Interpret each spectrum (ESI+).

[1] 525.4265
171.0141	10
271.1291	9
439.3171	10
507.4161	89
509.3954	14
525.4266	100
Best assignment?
Formula C30H56N2O5 ([M+H]+), rings plus double bonds: 4. No structure assigned. Retention time: 483 s.
Peaks:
525.4266 C30H57N2O5+ precursor
509.3954 C29H53N2O5+ (loss of CH4)
507.4161 C30H55N2O4+ (loss of H2O)
439.3171 C24H43N2O5+ (loss of C6H14)
271.1291 C12H19N2O5+

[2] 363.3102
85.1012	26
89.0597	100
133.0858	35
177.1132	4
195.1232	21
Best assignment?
The ion is C20H43O5+. Likely class: Organooxygen compounds. (p = 1.00). Retention time: 377 s.
Peaks:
195.1232 C8H19O5+ (loss of C12H24)
85.1012 C6H13+

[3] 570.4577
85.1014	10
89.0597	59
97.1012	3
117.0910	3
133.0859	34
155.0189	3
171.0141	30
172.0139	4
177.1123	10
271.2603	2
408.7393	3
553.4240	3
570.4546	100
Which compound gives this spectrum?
Likely formula C29H60O9 ([M+NH4]+, ion C29H64NO9+). Likely class: Organooxygen compounds. (p = 0.96). Retention time: 385 s.
Chance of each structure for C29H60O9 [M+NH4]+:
CCCCCCCCCCCCCOCCOCCOCCOCCOCCOCCOCCOCCO, p=0.30
CC(C)CCCCCCCCCCOCCOCCOCCOCCOCCOCCOCCOCCO, p=0.07
none of these, p=0.63
Peaks:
570.4546 C29H64NO9+ precursor
177.1123 C8H17O4+
171.0141 C3H7O8+
155.0189 C3H7O7+
133.0859 C6H13O3+
117.0910 C6H13O2+
97.1012 C7H13+
89.0597 C4H9O2+
85.1014 C6H13+

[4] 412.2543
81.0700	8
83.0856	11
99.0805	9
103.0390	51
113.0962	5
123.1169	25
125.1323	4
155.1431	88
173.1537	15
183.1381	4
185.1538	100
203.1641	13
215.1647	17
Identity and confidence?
Likely formula C18H34O9 ([M+NH4]+, ion C18H38NO9+). (p = 0.96). Retention time: 356 s.
Peaks:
215.1647 C12H23O3+ (loss of C6H15NO6)
203.1641 C11H23O3+
185.1538 C11H21O2+
183.1381 C11H19O2+
173.1537 C10H21O2+
155.1431 C10H19O+
125.1323 C9H17+
123.1169 C9H15+
113.0962 C7H13O+
103.0390 C4H7O3+
99.0805 C6H11O+
83.0856 C6H11+
81.0700 C6H9+

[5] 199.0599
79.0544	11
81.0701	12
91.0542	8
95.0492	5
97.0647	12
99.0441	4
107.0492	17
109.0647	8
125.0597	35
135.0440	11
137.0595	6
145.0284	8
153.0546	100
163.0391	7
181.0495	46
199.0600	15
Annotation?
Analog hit: Terrein | CCCC1CC(=O)C(=O)C1=O | [M+H]+ | delta +43.9898 | +CO2. Likely C9H10O5, observed as [M+H]+. Reads as a carboxyl group added. Treat the relationship as a lead only. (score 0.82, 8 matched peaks). Retention time: 3 s.
Peaks:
199.0600 C9H11O5+ precursor
181.0495 C9H9O4+ (loss of H2O)
163.0391 C9H7O3+ (loss of 2 H2O)
153.0546 C8H9O3+ (loss of CH2O2)
137.0595 C8H9O2+ (loss of CH2O3)
135.0440 C8H7O2+ (loss of CH2O2 + H2O)
125.0597 C7H9O2+ (loss of C2H2O3)
109.0647 C7H9O+ (loss of C2H2O4)
95.0492 C6H7O+ (loss of C3H4O4)
91.0542 C7H7+ (loss of C2H4O5)
81.0701 C6H9+ (loss of C3H2O5)
79.0544 C6H7+ (loss of C3H4O5)

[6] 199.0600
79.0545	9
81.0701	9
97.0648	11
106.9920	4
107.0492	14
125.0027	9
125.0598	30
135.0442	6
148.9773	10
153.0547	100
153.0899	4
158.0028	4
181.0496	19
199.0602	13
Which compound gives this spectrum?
Likely formula C9H10O5 ([M+H]+, ion C9H11O5+). (p = 0.86). Retention time: 47 s.
Peaks:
199.0602 C9H11O5+ precursor
181.0496 C9H9O4+ (loss of H2O)
153.0547 C8H9O3+ (loss of CH2O2)
135.0442 C8H7O2+ (loss of CH2O2 + H2O)
125.0598 C7H9O2+ (loss of C2H2O3)
107.0492 C7H7O+ (loss of C2H4O4)
97.0648 C6H9O+ (loss of C3H2O4)
81.0701 C6H9+ (loss of C3H2O5)
79.0545 C6H7+ (loss of C3H4O5)

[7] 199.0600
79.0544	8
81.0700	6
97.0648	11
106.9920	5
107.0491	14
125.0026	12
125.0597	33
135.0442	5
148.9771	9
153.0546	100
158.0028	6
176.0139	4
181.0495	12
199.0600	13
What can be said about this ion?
Likely formula C9H10O5 ([M+H]+, ion C9H11O5+). (p = 0.86). Retention time: 88 s.
Peaks:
199.0600 C9H11O5+ precursor
181.0495 C9H9O4+ (loss of H2O)
153.0546 C8H9O3+ (loss of CH2O2)
135.0442 C8H7O2+ (loss of CH2O2 + H2O)
125.0597 C7H9O2+ (loss of C2H2O3)
107.0491 C7H7O+ (loss of C2H4O4)
97.0648 C6H9O+ (loss of C3H2O4)
81.0700 C6H9+ (loss of C3H2O5)
79.0544 C6H7+ (loss of C3H4O5)

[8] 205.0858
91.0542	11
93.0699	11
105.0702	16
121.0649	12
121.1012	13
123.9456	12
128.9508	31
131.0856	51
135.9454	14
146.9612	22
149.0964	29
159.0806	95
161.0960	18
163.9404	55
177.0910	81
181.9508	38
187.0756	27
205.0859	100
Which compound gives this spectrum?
The ion is C12H13O3+. (p = 1.00). Retention time: 78 s.
Peaks:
205.0859 C12H13O3+ precursor
187.0756 C12H11O2+ (loss of H2O)
177.0910 C11H13O2+ (loss of CO)
161.0960 C11H13O+ (loss of CO2)
159.0806 C11H11O+ (loss of CH2O2)
149.0964 C10H13O+ (loss of C2O2)
131.0856 C10H11+ (loss of C2H2O3)
121.1012 C9H13+ (loss of C3O3)
121.0649 C8H9O+ (loss of C4H4O2)
105.0702 C8H9+ (loss of C4H4O3)
93.0699 C7H9+ (loss of C5H4O3)
91.0542 C7H7+ (loss of C5H6O3)

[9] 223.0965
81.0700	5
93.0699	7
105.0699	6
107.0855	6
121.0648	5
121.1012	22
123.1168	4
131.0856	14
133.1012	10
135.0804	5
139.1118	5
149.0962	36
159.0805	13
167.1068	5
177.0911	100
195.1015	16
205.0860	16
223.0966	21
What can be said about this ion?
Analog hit: Cantharidin | CC12C(=O)OC(=O)C1(C)C1CCC2O1 | [M+H]+ | delta +26.0157 | +C2H2. Likely C12H14O4, observed as [M+H]+. Likely change: C2H2 more (two carbons and a double bond). The formula is firmer than the structure. Retention time: 18 s.
Peaks:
223.0966 C12H15O4+ precursor
205.0860 C12H13O3+ (loss of H2O)
195.1015 C11H15O3+ (loss of CO)
177.0911 C11H13O2+ (loss of CH2O2)
167.1068 C10H15O2+ (loss of C2O2)
159.0805 C11H11O+ (loss of CH2O2 + H2O)
149.0962 C10H13O+ (loss of C2H2O3)
135.0804 C9H11O+ (loss of C3H4O3)
133.1012 C10H13+ (loss of C2H2O4)
131.0856 C10H11+ (loss of C2H4O4)
123.1168 C9H15+ (loss of C3O4)
121.1012 C9H13+ (loss of C3H2O4)
121.0648 C8H9O+ (loss of C4H6O3)
107.0855 C8H11+ (loss of C4H4O4)
105.0699 C8H9+ (loss of C4H6O4)
93.0699 C7H9+ (loss of C5H6O4)
81.0700 C6H9+ (loss of C6H6O4)

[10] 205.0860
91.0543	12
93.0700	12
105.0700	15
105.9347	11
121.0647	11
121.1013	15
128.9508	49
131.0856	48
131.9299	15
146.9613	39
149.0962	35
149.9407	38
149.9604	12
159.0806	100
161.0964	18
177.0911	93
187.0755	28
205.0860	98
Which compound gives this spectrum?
The ion is C12H13O3+. (p = 1.00). Retention time: 42 s.
Peaks:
205.0860 C12H13O3+ precursor
187.0755 C12H11O2+ (loss of H2O)
177.0911 C11H13O2+ (loss of CO)
161.0964 C11H13O+ (loss of CO2)
159.0806 C11H11O+ (loss of CH2O2)
149.0962 C10H13O+ (loss of C2O2)
131.0856 C10H11+ (loss of C2H2O3)
121.1013 C9H13+ (loss of C3O3)
121.0647 C8H9O+ (loss of C4H4O2)
105.0700 C8H9+ (loss of C4H4O3)
93.0700 C7H9+ (loss of C5H4O3)
91.0543 C7H7+ (loss of C5H6O3)

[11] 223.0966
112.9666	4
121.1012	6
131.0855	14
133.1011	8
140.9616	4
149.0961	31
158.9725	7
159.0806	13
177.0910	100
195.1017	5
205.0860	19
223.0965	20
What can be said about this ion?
Likely formula C12H14O4 ([M+H]+, ion C12H15O4+). (p = 0.86). Retention time: 320 s.
Peaks:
223.0965 C12H15O4+ precursor
205.0860 C12H13O3+ (loss of H2O)
195.1017 C11H15O3+ (loss of CO)
177.0910 C11H13O2+ (loss of CH2O2)
159.0806 C11H11O+ (loss of CH2O2 + H2O)
149.0961 C10H13O+ (loss of C2H2O3)
133.1011 C10H13+ (loss of C2H2O4)
131.0855 C10H11+ (loss of C2H4O4)
121.1012 C9H13+ (loss of C3H2O4)

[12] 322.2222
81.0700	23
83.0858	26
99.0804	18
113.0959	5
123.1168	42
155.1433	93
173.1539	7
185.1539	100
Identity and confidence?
The ion is C15H32NO6+. (p = 1.00). Retention time: 356 s.
Peaks:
185.1539 C11H21O2+ (loss of C4H11NO4)
173.1539 C10H21O2+ (loss of C5H11NO4)
155.1433 C10H19O+ (loss of C5H13NO5)
123.1168 C9H15+ (loss of C6H17NO6)
113.0959 C7H13O+
99.0804 C6H11O+
83.0858 C6H11+
81.0700 C6H9+

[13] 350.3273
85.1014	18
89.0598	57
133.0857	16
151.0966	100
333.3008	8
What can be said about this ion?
Likely formula C19H40O4 ([M+NH4]+, ion C19H44NO4+). Likely class: Organooxygen compounds. (p = 0.93). Retention time: 379 s.
Chance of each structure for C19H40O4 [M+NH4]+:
2-[2-(2-tridecoxyethoxy)ethoxy]ethanol, CCCCCCCCCCCCCOCCOCCOCCO, p=0.50
2-[2-(2-tridecan-2-yloxyethoxy)ethoxy]ethanol, CCCCCCCCCCCC(C)OCCOCCOCCO, p=0.09
none of these, p=0.41
Peaks:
333.3008 C19H41O4+ (loss of NH3)
151.0966 C6H15O4+ (loss of C13H29N)
85.1014 C6H13+

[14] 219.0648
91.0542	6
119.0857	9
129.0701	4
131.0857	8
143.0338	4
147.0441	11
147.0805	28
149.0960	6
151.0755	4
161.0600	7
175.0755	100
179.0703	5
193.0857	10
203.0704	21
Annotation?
The ion is C12H11O4+. (p = 1.00). Retention time: 23 s.
Peaks:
175.0755 C11H11O2+ (loss of CO2)
161.0600 C10H9O2+ (loss of C2H2O2)
147.0805 C10H11O+ (loss of C2O3)
147.0441 C9H7O2+ (loss of C3H4O2)
143.0338 C6H7O4+ (loss of C6H4)
131.0857 C10H11+ (loss of C2O4)
129.0701 C10H9+ (loss of C2H2O4)
119.0857 C9H11+ (loss of C3O4)
91.0542 C7H7+ (loss of C5H4O4)

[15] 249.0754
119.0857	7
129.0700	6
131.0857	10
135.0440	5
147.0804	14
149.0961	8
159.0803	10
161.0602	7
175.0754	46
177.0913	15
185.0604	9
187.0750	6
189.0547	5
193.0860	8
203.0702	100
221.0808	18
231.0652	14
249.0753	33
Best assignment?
The ion is C13H13O5+. (p = 1.00). Retention time: 27 s.
Peaks:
249.0753 C13H13O5+ precursor
231.0652 C13H11O4+ (loss of H2O)
221.0808 C12H13O4+ (loss of CO)
203.0702 C12H11O3+ (loss of CH2O2)
193.0860 C11H13O3+ (loss of C2O2)
189.0547 C11H9O3+ (loss of C2H4O2)
187.0750 C12H11O2+ (loss of CH2O3)
185.0604 C12H9O2+ (loss of CH2O2 + H2O)
177.0913 C11H13O2+ (loss of C2O3)
175.0754 C11H11O2+ (loss of C2H2O3)
161.0602 C10H9O2+ (loss of C3H4O3)
159.0803 C11H11O+ (loss of C2H2O4)
149.0961 C10H13O+ (loss of C3O4)
147.0804 C10H11O+ (loss of C3H2O4)
135.0440 C8H7O2+ (loss of C5H6O3)
131.0857 C10H11+ (loss of C3H2O5)
129.0700 C10H9+ (loss of C3H4O5)
119.0857 C9H11+ (loss of C4H2O5)

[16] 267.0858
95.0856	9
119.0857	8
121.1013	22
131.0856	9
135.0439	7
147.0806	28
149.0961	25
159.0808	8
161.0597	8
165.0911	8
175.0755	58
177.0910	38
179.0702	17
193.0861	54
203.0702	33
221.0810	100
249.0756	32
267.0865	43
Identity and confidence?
The ion is C13H15O6+. (p = 1.00). Retention time: 25 s.
Peaks:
267.0865 C13H15O6+ precursor
249.0756 C13H13O5+ (loss of H2O)
221.0810 C12H13O4+ (loss of CH2O2)
203.0702 C12H11O3+ (loss of CH2O2 + H2O)
193.0861 C11H13O3+ (loss of C2H2O3)
179.0702 C10H11O3+ (loss of C3H4O3)
177.0910 C11H13O2+ (loss of C2H2O4)
175.0755 C11H11O2+ (loss of C2H4O4)
165.0911 C10H13O2+ (loss of C3H2O4)
161.0597 C10H9O2+ (loss of C3H6O4)
159.0808 C11H11O+ (loss of C2H4O5)
149.0961 C10H13O+ (loss of C3H2O5)
147.0806 C10H11O+ (loss of C3H4O5)
135.0439 C8H7O2+ (loss of C5H8O4)
131.0856 C10H11+ (loss of C3H4O6)
121.1013 C9H13+ (loss of C4H2O6)
119.0857 C9H11+ (loss of C4H4O6)
95.0856 C7H11+ (loss of C6H4O6)

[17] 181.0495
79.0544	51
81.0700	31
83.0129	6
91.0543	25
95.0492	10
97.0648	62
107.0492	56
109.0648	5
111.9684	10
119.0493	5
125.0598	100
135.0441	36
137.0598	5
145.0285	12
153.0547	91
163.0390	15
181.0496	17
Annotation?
The ion is C9H9O4+. (p = 1.00). Retention time: 18 s.
Peaks:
181.0496 C9H9O4+ precursor
163.0390 C9H7O3+ (loss of H2O)
153.0547 C8H9O3+ (loss of CO)
145.0285 C9H5O2+ (loss of 2 H2O)
137.0598 C8H9O2+ (loss of CO2)
135.0441 C8H7O2+ (loss of CH2O2)
125.0598 C7H9O2+ (loss of C2O2)
119.0493 C8H7O+ (loss of CH2O3)
109.0648 C7H9O+ (loss of C2O3)
107.0492 C7H7O+ (loss of C2H2O3)
97.0648 C6H9O+ (loss of C3O3)
95.0492 C6H7O+ (loss of C3H2O3)
91.0543 C7H7+ (loss of C2H2O4)
83.0129 C4H3O2+ (loss of C5H6O2)
81.0700 C6H9+ (loss of C3O4)
79.0544 C6H7+ (loss of C3H2O4)

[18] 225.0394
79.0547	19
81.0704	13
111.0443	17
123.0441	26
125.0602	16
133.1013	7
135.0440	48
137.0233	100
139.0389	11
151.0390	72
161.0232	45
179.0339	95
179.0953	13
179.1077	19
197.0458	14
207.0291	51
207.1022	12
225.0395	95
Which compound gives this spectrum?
Likely formula C10H8O6 ([M+H]+, ion C10H9O6+). (p = 0.85). Retention time: 24 s.
Peaks:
225.0395 C10H9O6+ precursor
207.0291 C10H7O5+ (loss of H2O)
179.0339 C9H7O4+ (loss of CH2O2)
161.0232 C9H5O3+ (loss of CH2O2 + H2O)
151.0390 C8H7O3+ (loss of C2H2O3)
139.0389 C7H7O3+ (loss of C3H2O3)
137.0233 C7H5O3+ (loss of C3H4O3)
135.0440 C8H7O2+ (loss of C2H2O4)
125.0602 C7H9O2+ (loss of C3O4)
123.0441 C7H7O2+ (loss of C3H2O4)
111.0443 C6H7O2+ (loss of C4H2O4)
79.0547 C6H7+ (loss of C4H2O6)

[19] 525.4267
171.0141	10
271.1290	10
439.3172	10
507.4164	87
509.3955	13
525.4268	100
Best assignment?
Formula only (level 4): C30H56N2O5, [M+H]+. Retention time: 354 s.
Peaks:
525.4268 C30H57N2O5+ precursor
509.3955 C29H53N2O5+ (loss of CH4)
507.4164 C30H55N2O4+ (loss of H2O)
439.3172 C24H43N2O5+ (loss of C6H14)
271.1290 C12H19N2O5+

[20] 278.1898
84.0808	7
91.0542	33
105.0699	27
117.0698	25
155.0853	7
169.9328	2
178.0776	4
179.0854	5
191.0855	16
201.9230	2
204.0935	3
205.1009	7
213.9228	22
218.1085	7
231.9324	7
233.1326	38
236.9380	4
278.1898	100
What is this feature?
The ion is C20H24N+. Likely class: Dibenzocycloheptenes. (p = 1.00). Retention time: 286 s.
Peaks:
278.1898 C20H24N+ precursor
233.1326 C18H17+ (loss of C2H7N)
218.1085 C17H14+•
205.1009 C16H13+ (loss of C4H11N)
191.0855 C15H11+ (loss of C5H13N)
179.0854 C14H11+ (loss of C6H13N)
155.0853 C12H11+ (loss of C8H13N)
117.0698 C9H9+ (loss of C11H15N)
105.0699 C8H9+ (loss of C12H15N)
91.0542 C7H7+ (loss of C13H17N)
84.0808 C5H10N+ (loss of C15H14)

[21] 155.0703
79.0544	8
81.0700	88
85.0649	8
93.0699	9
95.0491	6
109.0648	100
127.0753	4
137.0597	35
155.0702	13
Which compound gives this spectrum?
The ion is C8H11O3+. (p = 0.99). Retention time: 3 s.
Peaks:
155.0702 C8H11O3+ precursor
137.0597 C8H9O2+ (loss of H2O)
127.0753 C7H11O2+ (loss of CO)
109.0648 C7H9O+ (loss of CH2O2)
95.0491 C6H7O+ (loss of C2H4O2)
93.0699 C7H9+ (loss of CH2O3)
85.0649 C5H9O+ (loss of C3H2O2)
81.0700 C6H9+ (loss of C2H2O3)
79.0544 C6H7+ (loss of C2H4O3)

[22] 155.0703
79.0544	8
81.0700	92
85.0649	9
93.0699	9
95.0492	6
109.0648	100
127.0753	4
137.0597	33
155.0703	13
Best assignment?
The ion is C8H11O3+. (p = 0.99). Retention time: 23 s.
Peaks:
155.0703 C8H11O3+ precursor
137.0597 C8H9O2+ (loss of H2O)
127.0753 C7H11O2+ (loss of CO)
109.0648 C7H9O+ (loss of CH2O2)
95.0492 C6H7O+ (loss of C2H4O2)
93.0699 C7H9+ (loss of CH2O3)
85.0649 C5H9O+ (loss of C3H2O2)
81.0700 C6H9+ (loss of C2H2O3)
79.0544 C6H7+ (loss of C2H4O3)

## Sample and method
Acquired on: Q Exactive
Method: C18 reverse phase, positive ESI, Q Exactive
Run type: blank
Project: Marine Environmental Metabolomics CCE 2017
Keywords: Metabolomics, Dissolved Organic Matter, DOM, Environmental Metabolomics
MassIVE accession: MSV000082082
